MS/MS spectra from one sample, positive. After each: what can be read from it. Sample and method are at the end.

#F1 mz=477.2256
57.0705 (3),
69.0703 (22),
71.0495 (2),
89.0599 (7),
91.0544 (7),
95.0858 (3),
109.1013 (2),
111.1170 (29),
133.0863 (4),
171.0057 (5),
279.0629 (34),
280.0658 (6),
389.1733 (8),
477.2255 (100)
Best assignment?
C27H34NaO6+; most likely C27H34O6 as [M+Na]+. No structure assigned. Likely class: Benzene and substituted derivatives. Retention time: 4.9 min.
Structure candidates for C27H34O6 [M+Na]+, most likely first: CC(C)C(=O)OCC(C)(C)C(OC(=O)c1ccccc1C(=O)OCc1ccccc1)C(C)C (52%) | CCCC(=O)OCC(C)(C)C(OC(=O)c1ccccc1C(=O)OCc1ccccc1)C(C)C (6%) | other (42%)
Assigned peaks: 57.0705: C4H9+ | 69.0703: C5H9+ | 71.0495: C4H7O+ | 91.0544: C7H7+ | 95.0858: C7H11+ | 109.1013: C8H13+ | 111.1170: C8H15+ | 279.0629: C15H12NaO4+ (loss of C12H22O2) | 477.2255: C27H34NaO6+ precursor

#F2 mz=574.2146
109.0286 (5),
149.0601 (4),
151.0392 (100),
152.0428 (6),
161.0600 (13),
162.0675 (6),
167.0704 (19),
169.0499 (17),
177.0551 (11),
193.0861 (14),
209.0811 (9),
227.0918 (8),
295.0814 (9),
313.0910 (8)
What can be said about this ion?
C25H36NO14+; most likely C25H32O14 as [M+NH4]+. No structure assigned. Likely class: Tannins. Retention time: 1.8 min.
Assigned peaks: 109.0286: C6H5O2+ | 149.0601: C9H9O2+ | 151.0392: C8H7O3+ | 161.0600: C10H9O2+ | 167.0704: C9H11O3+ | 169.0499: C8H9O4+ | 177.0551: C10H9O3+ | 193.0861: C11H13O3+ | 209.0811: C11H13O4+ | 227.0918: C11H15O5+ | 295.0814: C14H15O7+ | 313.0910: C14H17O8+

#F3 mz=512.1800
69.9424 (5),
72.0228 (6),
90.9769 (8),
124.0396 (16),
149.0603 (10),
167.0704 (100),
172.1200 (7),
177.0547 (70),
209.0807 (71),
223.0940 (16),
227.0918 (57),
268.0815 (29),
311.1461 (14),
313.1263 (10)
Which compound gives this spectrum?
C23H30NO12+; most likely C23H29NO12 as [M+H]+. No structure assigned. Retention time: 1.4 min.
Assigned peaks: 124.0396: C6H6NO2+ | 149.0603: C9H9O2+ | 167.0704: C9H11O3+ | 177.0547: C10H9O3+ | 209.0807: C11H13O4+ | 227.0918: C11H15O5+ | 268.0815: C12H14NO6+

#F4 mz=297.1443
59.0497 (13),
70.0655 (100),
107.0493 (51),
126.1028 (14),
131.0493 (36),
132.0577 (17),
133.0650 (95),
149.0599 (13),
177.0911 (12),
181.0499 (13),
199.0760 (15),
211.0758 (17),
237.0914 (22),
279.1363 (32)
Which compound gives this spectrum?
Formula only (level 4): C14H20N2O5, [M+H]+. Retention time: 2.1 min.
Assigned peaks: 59.0497: C3H7O+ | 70.0655: C4H8N+ | 107.0493: C7H7O+ (loss of C7H14N2O4) | 131.0493: C9H7O+ (loss of C5H14N2O4) | 132.0577: C9H8O+• | 133.0650: C9H9O+ (loss of C5H12N2O4) | 149.0599: C9H9O2+ (loss of C5H12N2O3) | 177.0911: C11H13O2+ (loss of C3H8N2O3) | 181.0499: C9H9O4+ (loss of C5H12N2O) | 199.0760: C13H11O2+ (loss of CH10N2O3)

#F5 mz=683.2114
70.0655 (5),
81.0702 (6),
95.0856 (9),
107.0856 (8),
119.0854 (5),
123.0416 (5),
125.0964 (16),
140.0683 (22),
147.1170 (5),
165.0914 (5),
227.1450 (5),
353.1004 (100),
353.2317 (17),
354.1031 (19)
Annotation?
C36H36NaO12+; most likely C18H18O6 as [2M+Na]+. No structure assigned. Likely class: Benzene and substituted derivatives. Another ion of the same compound would help confirm this. Retention time: 3.3 min.
Assigned peaks: 81.0702: C6H9+ | 95.0856: C7H11+ | 107.0856: C8H11+ | 119.0854: C9H11+ | 123.0416: C5H8NaO2+ | 125.0964: C8H13O+ | 147.1170: C11H15+ | 165.0914: C10H13O2+ | 353.1004: C18H18NaO6+

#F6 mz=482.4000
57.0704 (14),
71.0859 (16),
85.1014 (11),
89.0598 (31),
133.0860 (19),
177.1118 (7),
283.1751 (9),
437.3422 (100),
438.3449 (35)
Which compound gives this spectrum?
The ion is C32H52NO2+. Another ion of the same compound would help confirm this. Retention time: 5.5 min.
Assigned peaks: 57.0704: C4H9+ | 71.0859: C5H11+ | 85.1014: C6H13+ | 437.3422: C30H45O2+ (loss of C2H7N)

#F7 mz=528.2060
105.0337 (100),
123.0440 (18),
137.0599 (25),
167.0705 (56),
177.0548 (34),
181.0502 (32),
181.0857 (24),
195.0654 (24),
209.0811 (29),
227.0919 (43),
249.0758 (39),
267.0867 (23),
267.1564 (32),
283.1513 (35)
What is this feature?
C24H34NO12+; most likely C24H30O12 as [M+NH4]+. No structure assigned. Retention time: 2.0 min.
Assigned peaks: 105.0337: C7H5O+ | 123.0440: C7H7O2+ | 137.0599: C8H9O2+ | 167.0705: C9H11O3+ | 177.0548: C10H9O3+ | 181.0502: C9H9O4+ | 181.0857: C10H13O3+ | 195.0654: C10H11O4+ | 209.0811: C11H13O4+ | 227.0919: C11H15O5+ | 249.0758: C13H13O5+ | 267.0867: C13H15O6+

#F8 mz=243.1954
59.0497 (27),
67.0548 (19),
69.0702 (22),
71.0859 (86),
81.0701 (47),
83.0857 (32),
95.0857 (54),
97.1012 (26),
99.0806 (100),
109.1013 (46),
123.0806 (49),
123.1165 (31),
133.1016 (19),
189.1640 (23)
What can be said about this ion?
C14H27O3+; most likely C14H26O3 as [M+H]+. No structure assigned. Retention time: 3.7 min.
Structure candidates for C14H26O3 [M+H]+, most likely first: 9-oxotetradecanoic acid, CCCCCC(=O)CCCCCCCC(=O)O (41%) | other (59%)
Assigned peaks: 59.0497: C3H7O+ (loss of C11H20O2) | 67.0548: C5H7+ (loss of C9H20O3) | 69.0702: C5H9+ (loss of C9H18O3) | 71.0859: C5H11+ (loss of C9H16O3) | 81.0701: C6H9+ (loss of C8H18O3) | 83.0857: C6H11+ (loss of C8H16O3) | 95.0857: C7H11+ (loss of C7H16O3) | 97.1012: C7H13+ (loss of C7H14O3) | 99.0806: C6H11O+ (loss of C8H16O2) | 109.1013: C8H13+ (loss of C6H14O3) | 123.0806: C8H11O+ (loss of C6H16O2) | 123.1165: C9H15+ (loss of C5H12O3) | 133.1016: C10H13+ (loss of C4H14O3) | 189.1640: C14H21+ (loss of 3 H2O)

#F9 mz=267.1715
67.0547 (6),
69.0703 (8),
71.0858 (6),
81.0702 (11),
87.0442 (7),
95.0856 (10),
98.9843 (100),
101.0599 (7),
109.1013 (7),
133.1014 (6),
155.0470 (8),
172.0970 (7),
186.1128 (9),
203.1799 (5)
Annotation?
C12H28O4P+; most likely C12H27O4P as [M+H]+. No structure assigned. Likely class: Organic phosphoric acids and derivatives. Retention time: 4.1 min.
Structure candidates for C12H27O4P [M+H]+, most likely first: Tributyl phosphate, CCCCOP(=O)(OCCCC)OCCCC (44%) | Triisobutyl phosphate, CC(C)COP(=O)(OCC(C)C)OCC(C)C (8%) | other (48%)
Assigned peaks: 67.0547: C5H7+ | 69.0703: C5H9+ (loss of C7H19O4P) | 71.0858: C5H11+ (loss of C7H17O4P) | 81.0702: C6H9+ (loss of C6H19O4P) | 95.0856: C7H11+ (loss of C5H17O4P) | 98.9843: H4O4P+ (loss of C12H24) | 109.1013: C8H13+ (loss of C4H15O4P) | 133.1014: C10H13+ (loss of C2H15O4P) | 155.0470: C4H12O4P+ (loss of C8H16)

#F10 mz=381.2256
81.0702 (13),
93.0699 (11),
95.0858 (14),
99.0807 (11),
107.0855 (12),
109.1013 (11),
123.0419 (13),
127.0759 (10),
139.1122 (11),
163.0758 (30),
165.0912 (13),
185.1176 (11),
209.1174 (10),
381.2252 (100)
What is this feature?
The ion is C19H34NaO6+. Another ion of the same compound would help confirm this. Retention time: 3.9 min.
Assigned peaks: 81.0702: C6H9+ | 93.0699: C7H9+ | 95.0858: C7H11+ | 99.0807: C6H11O+ | 107.0855: C8H11+ | 109.1013: C8H13+ | 123.0419: C5H8NaO2+ | 127.0759: C7H11O2+ | 139.1122: C9H15O+ | 163.0758: C10H11O2+ | 165.0912: C10H13O2+ | 185.1176: C10H17O3+ (loss of C9H17NaO3) | 209.1174: C12H17O3+ (loss of C7H17NaO3) | 381.2252: C19H34NaO6+ precursor

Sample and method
Species: Homo sapiens
MS platform: Q Exactive
Method: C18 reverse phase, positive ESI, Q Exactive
Material: arm skin swab
Time: day 0
Extract: ethanol-water (9:1)
